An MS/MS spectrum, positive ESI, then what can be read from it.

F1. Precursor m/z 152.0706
152.0707 100 "precursor"
139.0629 1
135.0634 1
134.0601 19 "C8H8NO+ loss of H2O"
123.0916 1
109.0763 1
108.0445 14 "C6H6NO+ loss of C2H4O"
107.0732 3 "C7H9N+•"
106.0652 4 "C7H8N+ loss of CH2O2"
80.0497 7 "C5H6N+ loss of C3H4O2"
79.0418 1
73.0287 2 "C3H5O2+ loss of C5H5N"
Annotation: Ion formula C8H10NO2+; adduct and structure open. Elutes at 0.3 min.

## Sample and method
Organism or sample type: Homo sapiens
Mass spectrometer: Q Exactive
Preparation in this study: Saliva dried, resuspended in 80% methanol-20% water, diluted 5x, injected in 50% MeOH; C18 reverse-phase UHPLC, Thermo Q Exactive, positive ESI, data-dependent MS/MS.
Material: saliva
Extract: 80% methanol
Time: 16:00 h
Title: SEED - Saliva Dataset
